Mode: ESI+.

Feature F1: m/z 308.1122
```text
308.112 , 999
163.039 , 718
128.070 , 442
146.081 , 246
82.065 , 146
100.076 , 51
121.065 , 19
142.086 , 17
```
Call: Composition C15H18NO6+; not identified further. Retention time: 2.3 min.
Fragment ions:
- 82.065 C5H8N+
- 100.076 C5H10NO+
- 128.070 C6H10NO2+ (loss of C9H8O4)
- 146.081 C6H12NO3+ (loss of C9H6O3)
- 163.039 C9H7O3+ (loss of C6H11NO3)
- 308.112 C15H18NO6+ (precursor)

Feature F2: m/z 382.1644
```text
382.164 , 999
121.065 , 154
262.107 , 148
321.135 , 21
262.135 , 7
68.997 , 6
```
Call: Composition C22H24NO5+; not identified further. Retention time: 2.4 min.
Fragment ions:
- 121.065 C8H9O+
- 262.107 C14H16NO4+ (loss of C8H8O)
- 321.135 C20H19NO3+•
- 382.164 C22H24NO5+ (precursor)

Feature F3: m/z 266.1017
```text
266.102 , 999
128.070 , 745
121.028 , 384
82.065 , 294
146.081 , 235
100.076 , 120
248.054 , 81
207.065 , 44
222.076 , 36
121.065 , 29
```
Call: Ion C13H16NO5+, likely [M+H]+ of C13H15NO5; structure open. Retention time: 1.9 min.
Fragment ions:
- 82.065 C5H8N+ (loss of C8H8O5)
- 100.076 C5H10NO+ (loss of C8H6O4)
- 121.028 C7H5O2+ (loss of C6H11NO3)
- 128.070 C6H10NO2+ (loss of C7H6O3)
- 146.081 C6H12NO3+ (loss of C7H4O2)
- 207.065 C11H11O4+ (loss of C2H5NO)
- 222.076 C11H12NO4+ (loss of C2H4O)
- 266.102 C13H16NO5+ (precursor)

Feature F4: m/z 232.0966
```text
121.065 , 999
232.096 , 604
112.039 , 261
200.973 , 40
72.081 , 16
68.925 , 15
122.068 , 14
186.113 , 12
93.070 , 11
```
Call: Ion C13H14NO3+; neutral C13H13NO3, RDBE 8; structure open. Retention time: 2.3 min.
Fragment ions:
- 112.039 C5H6NO2+ (loss of C8H8O)
- 121.065 C8H9O+ (loss of C5H5NO2)
- 232.096 C13H14NO3+ (precursor)

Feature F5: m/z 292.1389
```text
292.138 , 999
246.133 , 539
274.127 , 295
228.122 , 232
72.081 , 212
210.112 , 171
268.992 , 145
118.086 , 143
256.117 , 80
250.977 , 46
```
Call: Ion C12H22NO7+, likely [M+H]+ of C12H21NO7; structure open. Retention time: 2.0 min.
Ranked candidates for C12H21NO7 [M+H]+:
- CC(C)C(NC(=O)C1(O)CC(O)C(O)C(O)C1)C(=O)O (in silico) (20%)
- something else (80%)
Fragment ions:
- 72.081 C4H10N+
- 118.086 C5H12NO2+ (loss of C7H10O5)
- 210.112 C11H16NO3+ (loss of CH6O4)
- 228.122 C11H18NO4+ (loss of CH2O2 + H2O)
- 246.133 C11H20NO5+ (loss of CH2O2)
- 256.117 C12H18NO5+ (loss of 2 H2O)
- 274.127 C12H20NO6+ (loss of H2O)
- 292.138 C12H22NO7+ (precursor)

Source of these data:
Organism: Solanum caavurana
MS platform: Q Exactive Plus
Preparation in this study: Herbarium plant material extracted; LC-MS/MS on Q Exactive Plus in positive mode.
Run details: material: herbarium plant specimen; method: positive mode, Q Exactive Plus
Title: RFA Herbarium Solanum samples 2018
Repository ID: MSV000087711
